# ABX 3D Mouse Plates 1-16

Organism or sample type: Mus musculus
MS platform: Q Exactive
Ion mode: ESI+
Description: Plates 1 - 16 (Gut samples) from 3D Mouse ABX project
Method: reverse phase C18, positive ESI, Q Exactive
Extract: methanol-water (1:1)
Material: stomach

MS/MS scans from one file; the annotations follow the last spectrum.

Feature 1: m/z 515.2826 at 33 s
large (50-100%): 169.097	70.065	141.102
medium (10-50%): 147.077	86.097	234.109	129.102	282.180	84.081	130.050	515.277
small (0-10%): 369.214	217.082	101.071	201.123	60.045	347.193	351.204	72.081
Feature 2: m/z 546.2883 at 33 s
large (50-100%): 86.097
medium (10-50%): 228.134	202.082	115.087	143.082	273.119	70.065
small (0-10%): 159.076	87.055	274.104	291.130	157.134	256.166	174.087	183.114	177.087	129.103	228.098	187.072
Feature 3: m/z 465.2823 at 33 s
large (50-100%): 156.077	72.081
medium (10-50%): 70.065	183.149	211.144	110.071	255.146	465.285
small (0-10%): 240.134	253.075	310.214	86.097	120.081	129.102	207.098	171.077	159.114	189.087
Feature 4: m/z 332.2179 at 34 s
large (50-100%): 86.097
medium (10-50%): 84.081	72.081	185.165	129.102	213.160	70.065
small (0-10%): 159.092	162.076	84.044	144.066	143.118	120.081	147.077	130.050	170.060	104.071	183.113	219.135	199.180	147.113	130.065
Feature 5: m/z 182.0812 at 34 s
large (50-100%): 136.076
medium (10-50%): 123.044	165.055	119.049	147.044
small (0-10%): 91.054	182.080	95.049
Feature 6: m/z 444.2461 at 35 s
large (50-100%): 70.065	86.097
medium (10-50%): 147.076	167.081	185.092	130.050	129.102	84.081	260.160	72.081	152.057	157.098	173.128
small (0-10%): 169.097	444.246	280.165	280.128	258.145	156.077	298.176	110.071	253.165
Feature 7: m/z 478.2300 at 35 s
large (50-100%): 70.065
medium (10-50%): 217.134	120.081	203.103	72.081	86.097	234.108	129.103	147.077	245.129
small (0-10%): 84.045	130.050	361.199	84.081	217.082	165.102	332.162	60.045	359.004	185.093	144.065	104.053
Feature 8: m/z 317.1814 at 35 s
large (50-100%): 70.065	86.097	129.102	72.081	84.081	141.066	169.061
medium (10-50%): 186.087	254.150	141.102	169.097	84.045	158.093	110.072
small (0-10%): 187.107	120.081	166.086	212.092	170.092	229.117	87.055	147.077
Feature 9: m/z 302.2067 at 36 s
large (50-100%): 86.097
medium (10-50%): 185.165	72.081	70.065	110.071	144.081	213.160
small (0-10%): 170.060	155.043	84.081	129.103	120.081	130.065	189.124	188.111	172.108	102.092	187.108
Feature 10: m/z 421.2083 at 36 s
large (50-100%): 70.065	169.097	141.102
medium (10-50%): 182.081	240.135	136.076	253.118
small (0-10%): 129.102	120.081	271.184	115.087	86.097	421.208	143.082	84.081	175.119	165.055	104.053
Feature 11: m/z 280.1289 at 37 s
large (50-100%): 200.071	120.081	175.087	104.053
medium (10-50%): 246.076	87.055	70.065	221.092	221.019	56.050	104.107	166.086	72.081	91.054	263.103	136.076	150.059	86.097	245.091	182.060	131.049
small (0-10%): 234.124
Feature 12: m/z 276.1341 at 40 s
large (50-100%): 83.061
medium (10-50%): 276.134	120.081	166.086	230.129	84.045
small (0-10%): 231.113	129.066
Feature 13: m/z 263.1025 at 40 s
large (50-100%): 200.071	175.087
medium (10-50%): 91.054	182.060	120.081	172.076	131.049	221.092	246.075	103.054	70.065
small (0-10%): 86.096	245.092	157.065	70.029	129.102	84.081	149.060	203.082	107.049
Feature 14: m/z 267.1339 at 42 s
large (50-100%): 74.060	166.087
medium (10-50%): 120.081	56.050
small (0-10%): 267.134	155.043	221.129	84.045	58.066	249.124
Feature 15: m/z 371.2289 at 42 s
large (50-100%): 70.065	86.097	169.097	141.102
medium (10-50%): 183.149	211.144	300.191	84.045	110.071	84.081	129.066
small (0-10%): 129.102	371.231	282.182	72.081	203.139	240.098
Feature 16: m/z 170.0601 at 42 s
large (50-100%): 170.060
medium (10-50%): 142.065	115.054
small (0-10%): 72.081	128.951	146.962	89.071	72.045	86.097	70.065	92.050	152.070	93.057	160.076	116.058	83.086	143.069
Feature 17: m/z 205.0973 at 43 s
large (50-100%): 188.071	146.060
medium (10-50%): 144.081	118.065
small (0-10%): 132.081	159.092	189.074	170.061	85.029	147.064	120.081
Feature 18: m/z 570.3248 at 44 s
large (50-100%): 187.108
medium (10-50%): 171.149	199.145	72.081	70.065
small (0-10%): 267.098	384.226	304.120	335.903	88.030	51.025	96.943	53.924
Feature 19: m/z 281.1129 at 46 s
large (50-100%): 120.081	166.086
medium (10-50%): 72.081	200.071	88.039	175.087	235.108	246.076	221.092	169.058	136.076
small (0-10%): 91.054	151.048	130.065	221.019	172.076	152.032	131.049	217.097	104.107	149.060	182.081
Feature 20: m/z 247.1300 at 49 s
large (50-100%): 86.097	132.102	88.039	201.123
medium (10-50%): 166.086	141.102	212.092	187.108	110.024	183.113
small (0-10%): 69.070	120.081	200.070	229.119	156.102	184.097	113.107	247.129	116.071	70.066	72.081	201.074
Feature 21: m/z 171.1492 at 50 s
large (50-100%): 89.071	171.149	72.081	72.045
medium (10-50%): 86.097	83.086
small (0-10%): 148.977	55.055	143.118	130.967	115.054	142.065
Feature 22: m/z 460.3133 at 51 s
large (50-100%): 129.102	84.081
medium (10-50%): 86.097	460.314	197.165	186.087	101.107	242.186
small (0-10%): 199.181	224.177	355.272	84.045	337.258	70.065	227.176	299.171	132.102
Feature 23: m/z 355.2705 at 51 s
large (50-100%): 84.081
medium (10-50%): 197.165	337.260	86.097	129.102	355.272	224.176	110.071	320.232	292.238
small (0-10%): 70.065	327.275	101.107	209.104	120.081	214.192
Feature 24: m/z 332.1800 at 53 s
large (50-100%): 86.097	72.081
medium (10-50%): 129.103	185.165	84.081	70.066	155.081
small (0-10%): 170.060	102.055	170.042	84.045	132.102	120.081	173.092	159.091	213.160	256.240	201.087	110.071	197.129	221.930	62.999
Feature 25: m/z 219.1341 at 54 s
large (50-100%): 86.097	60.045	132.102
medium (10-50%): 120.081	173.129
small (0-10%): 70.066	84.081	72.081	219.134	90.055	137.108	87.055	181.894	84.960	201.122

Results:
1 (515.2826): Likely formula C22H38N6O8 ([M+H]+, ion C22H39N6O8+). Class: Polypeptides. (p = 0.99).
Ranked candidates for C22H38N6O8 [M+H]+: 0.15 CC(C)CC(NC(=O)C(C)NC(=O)C1CCCN1)C(=O)NC(CO)C(=O)NC(CCC(N)=O)C(=O)O (in silico) | 0.85 none of these
Peak assignments: m/z 60.045 C2H6NO+ | m/z 70.065 C4H8N+ | m/z 72.081 C4H10N+ | m/z 84.081 C5H10N+ | m/z 86.097 C5H12N+ | m/z 101.071 C4H9N2O+ | m/z 129.102 C6H13N2O+ | m/z 130.050 C5H8NO3+ | m/z 141.102 C7H13N2O+ | m/z 147.077 C5H11N2O3+ | m/z 169.097 C8H13N2O2+ | m/z 201.123 C9H17N2O3+ | m/z 217.082 C8H13N2O5+ | m/z 234.109 C8H16N3O5+ | m/z 347.193 C14H27N4O6+ | m/z 369.214 C17H29N4O5+
2 (546.2883): Ion formula C22H40N7O9+; adduct and structure open. Class: Polypeptides. (p = 0.99).
Peak assignments: m/z 70.065 C4H8N+ | m/z 86.097 C5H12N+ | m/z 87.055 C3H7N2O+ | m/z 115.087 C5H11N2O+ | m/z 129.103 C6H13N2O+ | m/z 143.082 C6H11N2O2+ | m/z 157.134 C8H17N2O+ | m/z 159.076 C6H11N2O3+ | m/z 174.087 C6H12N3O3+ | m/z 177.087 C6H13N2O4+ | m/z 183.114 C9H15N2O2+ | m/z 187.072 C7H11N2O4+ | m/z 202.082 C7H12N3O4+ | m/z 228.098 C9H14N3O4+ | m/z 228.134 C10H18N3O3+ | m/z 256.166 C12H22N3O3+ | m/z 291.130 C10H19N4O6+
3 (465.2823): Likely formula C22H36N6O5 ([M+H]+, ion C22H37N6O5+). Class: Polypeptides.
Ranked candidates for C22H36N6O5 [M+H]+: 0.18 CCC(C)C(NC(=O)C1CCCN1)C(=O)NC(C(=O)NC(Cc1cnc[nH]1)C(=O)O)C(C)C (in silico) | 0.05 CC(C)CC(NC(=O)C1CCCN1)C(=O)NC(C(=O)NC(Cc1cnc[nH]1)C(=O)O)C(C)C (in silico) | 0.77 none of these
Peak assignments: m/z 70.065 C4H8N+ | m/z 72.081 C4H10N+ | m/z 86.097 C5H12N+ | m/z 110.071 C5H8N3+ | m/z 120.081 C8H10N+ | m/z 156.077 C6H10N3O2+ | m/z 183.149 C10H19N2O+ | m/z 211.144 C11H19N2O2+ | m/z 240.134 C11H18N3O3+ | m/z 255.146 C11H19N4O3+ | m/z 310.214 C16H28N3O3+ | m/z 465.285 precursor
4 (332.2179): Likely formula C15H29N3O5 ([M+H]+, ion C15H30N3O5+). (p = 0.94).
Ranked candidates for C15H29N3O5 [M+H]+: 0.08 Leu-Val-Thr, CC(C)CC(N)C(=O)NC(C(=O)NC(C(=O)O)C(C)O)C(C)C | 0.03 Ile-Val-Thr, CCC(C)C(N)C(=O)NC(C(=O)NC(C(=O)O)C(C)O)C(C)C | 0.89 none of these
Peak assignments: m/z 70.065 C4H8N+ | m/z 72.081 C4H10N+ | m/z 84.044 C4H6NO+ | m/z 84.081 C5H10N+ | m/z 86.097 C5H12N+ | m/z 104.071 C4H10NO2+ | m/z 120.081 C8H10N+ | m/z 129.102 C6H13N2O+ | m/z 130.050 C5H8NO3+ | m/z 143.118 C7H15N2O+ | m/z 144.066 C6H10NO3+ | m/z 147.077 C5H11N2O3+ | m/z 147.113 C6H15N2O2+ | m/z 159.092 C10H11N2+ | m/z 162.076 C6H12NO4+ | m/z 170.060 C11H8NO+ | m/z 183.113 C9H15N2O2+ | m/z 185.165 C10H21N2O+ | m/z 199.180 C11H23N2O+ | m/z 213.160 C11H21N2O2+ | m/z 219.135 C9H19N2O4+
5 (182.0812): [M+H]+, C9H11NO3, NC(Cc1ccc(O)cc1)C(=O)O, Tyrosine [level 2] Co-elutes with 10, which gives this ion as a fragment: possibly formed in the source.
Peak assignments: m/z 91.054 C7H7+ (loss of C2H5NO3) | m/z 95.049 C6H7O+ (loss of C3H5NO2) | m/z 119.049 C8H7O+ (loss of CH5NO2) | m/z 123.044 C7H7O2+ (loss of C2H5NO) | m/z 136.076 C8H10NO+ (loss of CH2O2) | m/z 147.044 C9H7O2+ (loss of H2O + NH3) | m/z 165.055 C9H9O3+ (loss of NH3) | m/z 182.080 precursor
6 (444.2461): Likely formula C19H33N5O7 ([M+H]+, ion C19H34N5O7+). Class: Polypeptides.
Ranked candidates for C19H33N5O7 [M+H]+: 0.07 CC(C)CC(NC(=O)C(CO)NC(=O)C1CCCN1)C(=O)NC(CCC(N)=O)C(=O)O (in silico) | 0.04 CCC(C)C(NC(=O)C(CO)NC(=O)C1CCCN1)C(=O)NC(CCC(N)=O)C(=O)O (in silico) | 0.89 none of these
Peak assignments: m/z 70.065 C4H8N+ | m/z 72.081 C4H10N+ | m/z 84.081 C5H10N+ | m/z 86.097 C5H12N+ | m/z 110.071 C5H8N3+ | m/z 129.102 C6H13N2O+ | m/z 130.050 C5H8NO3+ | m/z 147.076 C5H11N2O3+ | m/z 152.057 C5H6N5O+ | m/z 156.077 C6H10N3O2+ | m/z 157.098 C7H13N2O2+ | m/z 167.081 C8H11N2O2+ | m/z 169.097 C8H13N2O2+ | m/z 173.128 C8H17N2O2+ | m/z 185.092 C8H13N2O3+ | m/z 258.145 C11H20N3O4+ | m/z 260.160 C11H22N3O4+ | m/z 280.128 C13H18N3O4+ | m/z 280.165 C14H22N3O3+ | m/z 298.176 C14H24N3O4+ | m/z 444.246 precursor
7 (478.2300): Likely formula C22H31N5O7 ([M+H]+, ion C22H32N5O7+).
Ranked candidates for C22H31N5O7 [M+H]+: 0.22 NC(=O)CCC(NC(=O)C(CO)NC(=O)C(Cc1ccccc1)NC(=O)C1CCCN1)C(=O)O (in silico) | 0.78 none of these
Peak assignments: m/z 60.045 C2H6NO+ | m/z 70.065 C4H8N+ | m/z 72.081 C4H10N+ | m/z 84.045 C4H6NO+ | m/z 84.081 C5H10N+ | m/z 86.097 C5H12N+ | m/z 120.081 C8H10N+ | m/z 129.103 C6H13N2O+ | m/z 130.050 C5H8NO3+ | m/z 147.077 C5H11N2O3+ | m/z 165.102 C9H13N2O+ | m/z 203.103 C8H15N2O4+ | m/z 217.082 C8H13N2O5+ | m/z 217.134 C13H17N2O+ | m/z 234.108 C8H16N3O5+ | m/z 245.129 C14H17N2O2+
8 (317.1814): Likely formula C13H24N4O5 ([M+H]+, ion C13H25N4O5+). (p = 0.94).
Peak assignments: m/z 70.065 C4H8N+ | m/z 72.081 C4H10N+ | m/z 84.045 C4H6NO+ | m/z 84.081 C5H10N+ | m/z 86.097 C5H12N+ | m/z 87.055 C3H7N2O+ | m/z 110.072 C5H8N3+ | m/z 120.081 C8H10N+ | m/z 129.102 C6H13N2O+ | m/z 141.066 C6H9N2O2+ | m/z 141.102 C7H13N2O+ | m/z 147.077 C5H11N2O3+ | m/z 158.093 C6H12N3O2+ | m/z 166.086 C9H12NO2+ | m/z 169.061 C7H9N2O3+ | m/z 169.097 C8H13N2O2+ | m/z 170.092 C7H12N3O2+ | m/z 186.087 C7H12N3O3+ | m/z 187.107 C8H15N2O3+ | m/z 212.092 C10H14NO4+ | m/z 254.150 C12H20N3O3+ (loss of CH5NO2)
9 (302.2067): Likely formula C14H27N3O4 ([M+H]+, ion C14H28N3O4+). Class: Polypeptides.
Ranked candidates for C14H27N3O4 [M+H]+: 0.07 Ile-Val-Ala, CCC(C)C(N)C(=O)NC(C(=O)NC(C)C(=O)O)C(C)C | 0.06 Leu-Val-Ala, CC(C)CC(N)C(=O)NC(C(=O)NC(C)C(=O)O)C(C)C | 0.87 none of these
Peak assignments: m/z 70.065 C4H8N+ | m/z 72.081 C4H10N+ | m/z 84.081 C5H10N+ | m/z 86.097 C5H12N+ | m/z 102.092 C5H12NO+ | m/z 110.071 C5H8N3+ | m/z 120.081 C8H10N+ | m/z 129.103 C6H13N2O+ | m/z 130.065 C9H8N+ | m/z 144.081 C10H10N+ | m/z 172.108 C7H14N3O2+ | m/z 185.165 C10H21N2O+ | m/z 187.108 C8H15N2O3+ | m/z 189.124 C8H17N2O3+ | m/z 213.160 C11H21N2O2+ (loss of C3H7NO2)
10 (421.2083): Likely formula C20H28N4O6 ([M+H]+, ion C20H29N4O6+). (p = 1.00).
Ranked candidates for C20H28N4O6 [M+H]+: 0.22 CC(NC(=O)C(C)NC(=O)C1CCCN1)C(=O)NC(Cc1ccc(O)cc1)C(=O)O (in silico) | 0.78 none of these
Peak assignments: m/z 70.065 C4H8N+ | m/z 84.081 C5H10N+ | m/z 86.097 C5H12N+ | m/z 115.087 C5H11N2O+ | m/z 120.081 C8H10N+ | m/z 129.102 C6H13N2O+ | m/z 136.076 C8H10NO+ | m/z 141.102 C7H13N2O+ | m/z 143.082 C6H11N2O2+ | m/z 169.097 C8H13N2O2+ | m/z 182.081 C9H12NO3+ | m/z 240.135 C11H18N3O3+ | m/z 253.118 C12H17N2O4+ | m/z 421.208 precursor
11 (280.1289): [M+H]+ of C13H17N3O4. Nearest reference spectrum asparaginyl-phenylalanine, NC(=O)CC(N)C(=O)NC(Cc1ccccc1)C(=O)O; the fit is partial, so an isomer is as likely.
Peak assignments: m/z 70.065 C4H8N+ | m/z 72.081 C4H10N+ | m/z 86.097 C5H12N+ | m/z 87.055 C3H7N2O+ | m/z 91.054 C7H7+ | m/z 120.081 C8H10N+ | m/z 131.049 C9H7O+ | m/z 166.086 C9H12NO2+ | m/z 175.087 C10H11N2O+ | m/z 182.060 C12H8NO+ (loss of CH10N2O3) | m/z 200.071 C12H10NO2+ (loss of CH8N2O2) | m/z 221.092 C11H13N2O3+ (loss of C2H5NO) | m/z 234.124 C12H16N3O2+ (loss of CH2O2) | m/z 245.091 C13H13N2O3+ (loss of H2O + NH3) | m/z 263.103 C13H15N2O4+ (loss of NH3)
12 (276.1341): Ion formula C14H18N3O3+; adduct and structure open.
Peak assignments: m/z 83.061 C4H7N2+ | m/z 84.045 C4H6NO+ | m/z 120.081 C8H10N+ | m/z 166.086 C9H12NO2+ | m/z 230.129 C13H16N3O+ (loss of CH2O2) | m/z 231.113 C13H15N2O2+ (loss of CH3NO) | m/z 276.134 precursor
13 (263.1025): Level 3: related to the [M+H]+ ion of asparaginyl-phenylalanine, NC(=O)CC(N)C(=O)NC(Cc1ccccc1)C(=O)O, with -H3N (-17.0265 Da). 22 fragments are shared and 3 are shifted. That gives C13H15N2O4+. Most simply ammonia lost, in the source or from an ammonium adduct, position undetermined. The link is tentative.
Peak assignments: m/z 70.029 C3H4NO+ | m/z 70.065 C4H8N+ | m/z 84.081 C5H10N+ | m/z 91.054 C7H7+ | m/z 103.054 C8H7+ | m/z 107.049 C7H7O+ | m/z 120.081 C8H10N+ | m/z 131.049 C9H7O+ | m/z 149.060 C9H9O2+ | m/z 157.065 C11H9O+ | m/z 172.076 C11H10NO+ (loss of C2H5NO3) | m/z 175.087 C10H11N2O+ (loss of C3H4O3) | m/z 182.060 C12H8NO+ (loss of CH7NO3) | m/z 200.071 C12H10NO2+ (loss of CH5NO2) | m/z 203.082 C11H11N2O2+ (loss of C2H4O2) | m/z 221.092 C11H13N2O3+ (loss of C2H2O) | m/z 245.092 C13H13N2O3+ (loss of H2O) | m/z 246.075 C13H12NO4+ (loss of NH3)
14 (267.1339): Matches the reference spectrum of H-Thr-Phe-OH. Formula C13H18N2O4, ion [M+H]+, structure CC(O)C(N)C(=O)NC(Cc1ccccc1)C(=O)O. Belongs to Organic acids and derivatives > Carboxylic acids and derivatives.
Peak assignments: m/z 56.050 C3H6N+ | m/z 58.066 C3H8N+ | m/z 74.060 C3H8NO+ | m/z 84.045 C4H6NO+ | m/z 120.081 C8H10N+ phenylalanine immonium | m/z 166.087 C9H12NO2+ | m/z 221.129 C12H17N2O2+ (loss of CH2O2) | m/z 249.124 C13H17N2O3+ (loss of H2O) | m/z 267.134 precursor
15 (371.2289): Likely formula C17H30N4O5 ([M+H]+, ion C17H31N4O5+). Class: Polypeptides.
Ranked candidates for C17H30N4O5 [M+H]+: 0.19 CCC(C)C(NC(=O)C1CCCN1C(=O)C(C)N)C(=O)NC(C)C(=O)O (in silico) | 0.81 none of these
Peak assignments: m/z 70.065 C4H8N+ | m/z 72.081 C4H10N+ | m/z 84.045 C4H6NO+ | m/z 84.081 C5H10N+ | m/z 86.097 C5H12N+ | m/z 110.071 C5H8N3+ | m/z 129.066 C5H9N2O2+ | m/z 129.102 C6H13N2O+ | m/z 141.102 C7H13N2O+ | m/z 169.097 C8H13N2O2+ | m/z 183.149 C10H19N2O+ | m/z 203.139 C9H19N2O3+ | m/z 211.144 C11H19N2O2+ | m/z 240.098 C10H14N3O4+ | m/z 282.182 C14H24N3O3+ (loss of C3H7NO2) | m/z 300.191 C14H26N3O4+ (loss of C3H5NO) | m/z 371.231 precursor
16 (170.0601): Ion formula C11H8NO+; adduct and structure open. (p = 0.99).
Peak assignments: m/z 115.054 C9H7+ (loss of C2HNO) | m/z 142.065 C10H8N+ (loss of CO) | m/z 170.060 precursor
17 (205.0973): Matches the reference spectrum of Tryptophan. Formula C11H12N2O2, ion [M+H]+, structure NC(Cc1c[nH]c2ccccc12)C(=O)O. The isomer O=C(O)CNCc1c[nH]c2ccccc12 fits about as well. (Organoheterocyclic compounds / Indoles and derivatives).
Peak assignments: m/z 118.065 C8H8N+ (loss of C3H5NO2) | m/z 132.081 C9H10N+ (loss of C2H3NO2) | m/z 144.081 C10H10N+ (loss of CH3NO2) | m/z 146.060 C9H8NO+ (loss of C2H5NO) | m/z 159.092 C10H11N2+ (loss of CH2O2) | m/z 170.061 C11H8NO+ (loss of H2O + NH3) | m/z 188.071 C11H10NO2+ (loss of NH3)
18 (570.3248): Likely formula C25H43N7O8 ([M+H]+, ion C25H44N7O8+). (p = 0.97).
Ranked candidates for C25H43N7O8 [M+H]+: 0.20 CC(NC(=O)C1CCCN1C(=O)C(CC(N)=O)NC(=O)C(C)NC(=O)C(NC(=O)C(N)C(C)C)C(C)C)C(=O)O (in silico) | 0.80 none of these
Peak assignments: m/z 70.065 C4H8N+ | m/z 72.081 C4H10N+ | m/z 171.149 C9H19N2O+ | m/z 187.108 C8H15N2O3+ | m/z 199.145 C10H19N2O2+ | m/z 267.098 C12H15N2O5+
19 (281.1129): Asp-Phe, C13H16N2O5, [M+H]+, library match (level 2). SMILES NC(CC(=O)O)C(O)=NC(Cc1ccccc1)C(=O)O.
Peak assignments: m/z 88.039 C3H6NO2+ | m/z 91.054 C7H7+ benzyl/tropylium | m/z 120.081 C8H10N+ phenylalanine immonium | m/z 130.065 C9H8N+ | m/z 131.049 C9H7O+ | m/z 149.060 C9H9O2+ | m/z 166.086 C9H12NO2+ | m/z 172.076 C11H10NO+ | m/z 175.087 C10H11N2O+ | m/z 200.071 C12H10NO2+ (loss of CH7NO3) | m/z 217.097 C12H13N2O2+ (loss of CH2O2 + H2O) | m/z 221.092 C11H13N2O3+ (loss of C2H4O2) | m/z 235.108 C12H15N2O3+ (loss of CH2O2) | m/z 246.076 C13H12NO4+ (loss of H2O + NH3)
20 (247.1300): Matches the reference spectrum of aspartylleucine. Formula C10H18N2O5, ion [M+H]+, structure CC(C)CC(NC(=O)C(N)CC(=O)O)C(=O)O. A positional isomer or stereoisomer could give the same spectrum.
Peak assignments: m/z 69.070 C5H9+ | m/z 70.066 C4H8N+ | m/z 72.081 C4H10N+ | m/z 86.097 C5H12N+ | m/z 88.039 C3H6NO2+ | m/z 110.024 C5H4NO2+ | m/z 113.107 C6H13N2+ | m/z 116.071 C5H10NO2+ | m/z 120.081 C8H10N+ | m/z 132.102 C6H14NO2+ | m/z 141.102 C7H13N2O+ | m/z 156.102 C8H14NO2+ (loss of C2H5NO3) | m/z 166.086 C9H12NO2+ (loss of CH7NO3) | m/z 183.113 C9H15N2O2+ (loss of CH2O2 + H2O) | m/z 184.097 C9H14NO3+ (loss of CH5NO2) | m/z 187.108 C8H15N2O3+ (loss of C2H4O2) | m/z 201.123 C9H17N2O3+ (loss of CH2O2) | m/z 212.092 C10H14NO4+ (loss of H2O + NH3) | m/z 229.119 C10H17N2O4+ (loss of H2O) | m/z 247.129 precursor
21 (171.1492): Likely formula C9H18N2O ([M+H]+, ion C9H19N2O+). (p = 0.98).
Ranked candidates for C9H18N2O [M+H]+: 0.17 3-Cyclohexyl-1,1-dimethylurea, CN(C)C(=O)NC1CCCCC1 | 0.83 none of these
Peak assignments: m/z 55.055 C4H7+ | m/z 72.045 C3H6NO+ (loss of C6H13N) | m/z 72.081 C4H10N+ (loss of C5H9NO) | m/z 83.086 C6H11+ (loss of C3H8N2O) | m/z 86.097 C5H12N+ (loss of C4H7NO) | m/z 89.071 C3H9N2O+ (loss of C6H10) | m/z 143.118 C7H15N2O+ (loss of C2H4) | m/z 171.149 precursor
22 (460.3133): Likely formula C21H41N5O6 ([M+H]+, ion C21H42N5O6+). Class: Polypeptides.
Peak assignments: m/z 70.065 C4H8N+ | m/z 84.045 C4H6NO+ | m/z 84.081 C5H10N+ | m/z 86.097 C5H12N+ | m/z 101.107 C5H13N2+ | m/z 129.102 C6H13N2O+ | m/z 186.087 C7H12N3O3+ | m/z 197.165 C11H21N2O+ | m/z 199.181 C11H23N2O+ | m/z 224.177 C12H22N3O+ | m/z 242.186 C12H24N3O2+ | m/z 337.258 C17H37O6+ | m/z 355.272 C18H35N4O3+ | m/z 460.314 precursor
23 (355.2705): Likely formula C18H34N4O3 ([M+H]+, ion C18H35N4O3+).
Peak assignments: m/z 70.065 C4H8N+ | m/z 84.081 C5H10N+ | m/z 86.097 C5H12N+ | m/z 101.107 C5H13N2+ | m/z 110.071 C5H8N3+ | m/z 129.102 C6H13N2O+ | m/z 197.165 C11H21N2O+ | m/z 224.176 C12H22N3O+ | m/z 292.238 C17H30N3O+ (loss of CH5NO2) | m/z 320.232 C18H30N3O2+ (loss of H2O + NH3) | m/z 327.275 C17H35N4O2+ (loss of CO) | m/z 337.260 C18H33N4O2+ (loss of H2O) | m/z 355.272 precursor
24 (332.1800): Likely formula C14H25N3O6 ([M+H]+, ion C14H26N3O6+). (p = 0.95).
Ranked candidates for C14H25N3O6 [M+H]+: 0.17 Glu-Ala-Leu, CC(C)CC(NC(=O)C(C)NC(=O)C(N)CCC(=O)O)C(=O)O | 0.12 Glu-Ala-Ile, CCC(C)C(NC(=O)C(C)NC(=O)C(N)CCC(=O)O)C(=O)O | 0.71 none of these
Peak assignments: m/z 70.066 C4H8N+ | m/z 72.081 C4H10N+ | m/z 84.045 C4H6NO+ | m/z 84.081 C5H10N+ | m/z 86.097 C5H12N+ | m/z 102.055 C4H8NO2+ | m/z 110.071 C5H8N3+ | m/z 120.081 C8H10N+ | m/z 129.103 C6H13N2O+ | m/z 132.102 C6H14NO2+ | m/z 155.081 C7H11N2O2+ | m/z 159.091 C10H11N2+ | m/z 170.060 C11H8NO+ | m/z 173.092 C7H13N2O3+ | m/z 185.165 C10H21N2O+ | m/z 197.129 C10H17N2O2+ | m/z 201.087 C8H13N2O4+ | m/z 213.160 C11H21N2O2+
25 (219.1341): Likely formula C9H18N2O4 ([M+H]+, ion C9H19N2O4+). (p = 0.99).
Ranked candidates for C9H18N2O4 [M+H]+: 0.07 Serylleucine, CC(C)CC(NC(=O)C(N)CO)C(=O)O | 0.03 Ser-Ile, CCC(C)C(NC(=O)C(N)CO)C(=O)O | 0.90 none of these
Peak assignments: m/z 60.045 C2H6NO+ | m/z 70.066 C4H8N+ | m/z 72.081 C4H10N+ | m/z 84.081 C5H10N+ | m/z 86.097 C5H12N+ | m/z 87.055 C3H7N2O+ | m/z 90.055 C3H8NO2+ | m/z 120.081 C8H10N+ (loss of CH9NO4) | m/z 132.102 C6H14NO2+ (loss of C3H5NO2) | m/z 137.108 C8H13N2+ (loss of CH6O4) | m/z 173.129 C8H17N2O2+ (loss of CH2O2) | m/z 219.134 precursor
